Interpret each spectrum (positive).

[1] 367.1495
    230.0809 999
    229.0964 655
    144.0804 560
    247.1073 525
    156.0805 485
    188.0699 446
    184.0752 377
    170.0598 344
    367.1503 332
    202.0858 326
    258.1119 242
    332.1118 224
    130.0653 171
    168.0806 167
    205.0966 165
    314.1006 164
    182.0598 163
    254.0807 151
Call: Level 4: C17H22N2O7 | [M+H]+. It comes off at 0.5 min.

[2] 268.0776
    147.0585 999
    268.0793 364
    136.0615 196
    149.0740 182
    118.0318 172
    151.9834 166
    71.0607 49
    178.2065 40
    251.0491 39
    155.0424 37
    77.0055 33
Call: Likely formula C8H17N3O3S2 ([M+H]+, ion C8H18N3O3S2+). Likely class: Carboxylic acids and derivatives. Estimated probability 0.96. It comes off at 0.5 min.
Ranked candidates for C8H17N3O3S2 [M+H]+: NCCC(=O)NCCSSCC(N)C(=O)O (in silico) (21%); none of these (79%)

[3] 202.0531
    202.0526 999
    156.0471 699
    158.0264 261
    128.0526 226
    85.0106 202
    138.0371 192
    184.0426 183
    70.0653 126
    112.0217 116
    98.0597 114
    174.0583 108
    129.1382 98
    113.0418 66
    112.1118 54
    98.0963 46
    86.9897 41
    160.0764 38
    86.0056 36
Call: Formula only (level 4): C8H11NO3S, [M+H]+. It comes off at 2.4 min.

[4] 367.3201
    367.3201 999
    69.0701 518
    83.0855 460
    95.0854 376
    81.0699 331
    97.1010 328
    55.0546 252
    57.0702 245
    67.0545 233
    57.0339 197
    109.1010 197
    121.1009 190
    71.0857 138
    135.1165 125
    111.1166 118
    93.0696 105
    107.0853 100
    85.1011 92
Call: Fragments: 95.0854 C7H11+, 83.0855 C6H11+, 69.0701 C5H9+. Composition C23H43O3+; not identified further. Estimated probability 1.00. It comes off at 6.8 min.

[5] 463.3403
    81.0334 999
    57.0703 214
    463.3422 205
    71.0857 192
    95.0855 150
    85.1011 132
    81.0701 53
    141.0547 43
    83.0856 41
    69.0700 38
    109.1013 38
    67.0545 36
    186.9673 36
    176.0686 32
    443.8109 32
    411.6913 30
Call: Best ion formula, uncertain: C28H47O5+. May be an in-source fragment. Estimated probability 0.71. It comes off at 7.1 min.

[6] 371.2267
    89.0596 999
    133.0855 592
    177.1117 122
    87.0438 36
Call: Composition C16H35O9+; not identified further. Likely class: Organooxygen compounds. Estimated probability 0.99. It comes off at 7.4 min.

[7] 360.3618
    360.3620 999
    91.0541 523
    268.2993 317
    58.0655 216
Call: Composition C25H46N+; not identified further. Likely class: Benzene and substituted derivatives. Estimated probability 1.00. It comes off at 7.7 min.

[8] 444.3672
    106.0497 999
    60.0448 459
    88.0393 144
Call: Fragments: 106.0497 C3H8NO3+, 88.0393 C3H6NO2+, 60.0448 C2H6NO+. Level 4: C25H49NO5 | [M+H]+. It comes off at 7.8 min.

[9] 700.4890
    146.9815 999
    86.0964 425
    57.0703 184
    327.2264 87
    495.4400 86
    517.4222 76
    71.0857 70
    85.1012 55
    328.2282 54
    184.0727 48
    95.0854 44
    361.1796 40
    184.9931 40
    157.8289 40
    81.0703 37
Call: Lipid PC 28:0 (C36H72NO8P, [M+Na]+); chains and positions are not fixed. Estimated probability 0.93. It comes off at 8.3 min.

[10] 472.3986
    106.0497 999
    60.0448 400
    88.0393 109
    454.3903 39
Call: Likely formula C27H53NO5 ([M+H]+, ion C27H54NO5+). Estimated probability 0.99. It comes off at 8.5 min.
Ranked candidates for C27H53NO5 [M+H]+: CCCCCCCCCCCCCCCCCCCCCCC(O)C(=O)NC(CO)C(=O)O (in silico) (10%); CCCCCCCCCCCCCCCCCCCCCC(O)CC(=O)NC(CO)C(=O)O (in silico) (7%); none of these (83%)

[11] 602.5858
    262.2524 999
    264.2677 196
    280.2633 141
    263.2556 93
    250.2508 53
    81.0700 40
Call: Composition C40H76NO2+; not identified further. Likely class: Fatty Acyls. Estimated probability 1.00. It comes off at 9.7 min.

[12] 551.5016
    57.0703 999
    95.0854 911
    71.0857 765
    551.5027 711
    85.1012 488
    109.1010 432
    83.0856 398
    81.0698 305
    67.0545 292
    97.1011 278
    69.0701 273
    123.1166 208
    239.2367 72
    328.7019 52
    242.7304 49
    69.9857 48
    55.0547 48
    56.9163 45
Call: Fragment formulas: 95.0854 C7H11+, 71.0857 C5H11+, 57.0703 C4H9+. Composition C35H67O4+; not identified further. Likely class: Glycerolipids. Estimated probability 1.00. It comes off at 10.4 min.

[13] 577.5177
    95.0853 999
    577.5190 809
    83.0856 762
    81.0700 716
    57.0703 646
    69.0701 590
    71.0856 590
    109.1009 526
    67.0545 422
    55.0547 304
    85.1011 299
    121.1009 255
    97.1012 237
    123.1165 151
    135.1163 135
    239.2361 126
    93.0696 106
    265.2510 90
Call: Composition C37H69O4+; not identified further. Estimated probability 1.00. It comes off at 10.4 min.

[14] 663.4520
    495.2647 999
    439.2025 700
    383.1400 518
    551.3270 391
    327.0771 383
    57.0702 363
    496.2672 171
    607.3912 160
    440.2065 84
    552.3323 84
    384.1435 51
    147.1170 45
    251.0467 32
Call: Composition C42H64O4P+; not identified further. Estimated probability 0.95. It comes off at 10.5 min.

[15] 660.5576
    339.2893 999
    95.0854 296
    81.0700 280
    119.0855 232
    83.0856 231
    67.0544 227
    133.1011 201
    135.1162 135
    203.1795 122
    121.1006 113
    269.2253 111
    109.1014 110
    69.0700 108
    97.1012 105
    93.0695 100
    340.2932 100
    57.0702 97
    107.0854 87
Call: Likely formula C41H70O5 ([M+NH4]+, ion C41H74NO5+). Likely class: Glycerolipids. Estimated probability 0.97. It comes off at 10.6 min.

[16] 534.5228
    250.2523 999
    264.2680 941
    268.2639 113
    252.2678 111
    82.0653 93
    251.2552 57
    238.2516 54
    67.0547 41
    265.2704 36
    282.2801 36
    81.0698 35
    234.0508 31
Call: Assigned ions: 264.2680 C18H34N+, 250.2523 C17H32N+. ceramide; Cer 35:1;O2; C35H69NO3; [M+H-H2O]+. It comes off at 10.7 min.

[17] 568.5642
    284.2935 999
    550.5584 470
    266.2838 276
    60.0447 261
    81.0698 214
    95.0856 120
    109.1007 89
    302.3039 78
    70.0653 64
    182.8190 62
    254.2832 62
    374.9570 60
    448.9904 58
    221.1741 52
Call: Likely formula C36H73NO3 ([M+H]+, ion C36H74NO3+). Estimated probability 0.95. It comes off at 11.6 min.

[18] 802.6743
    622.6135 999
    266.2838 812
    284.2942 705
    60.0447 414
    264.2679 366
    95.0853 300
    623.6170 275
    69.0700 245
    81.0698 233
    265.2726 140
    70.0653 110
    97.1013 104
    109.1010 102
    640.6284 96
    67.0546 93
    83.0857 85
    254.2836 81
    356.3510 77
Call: Assigned ions: 622.6135 C40H80NO3+, 284.2942 C18H38NO+, 266.2838 C18H36N+, 60.0447 C2H6NO+. Lipid HexCer 40:0;O3 (C46H91NO9, [M+H]+); chains and positions are not fixed. Estimated probability 0.93. It comes off at 11.7 min.

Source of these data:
Organism: Mus musculus
MS platform: Q Exactive
Preparation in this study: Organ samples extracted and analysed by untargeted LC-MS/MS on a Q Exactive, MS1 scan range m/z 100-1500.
Sample: material: brain; sex: female
Data set: ABX 3D Mouse Plates 22-28
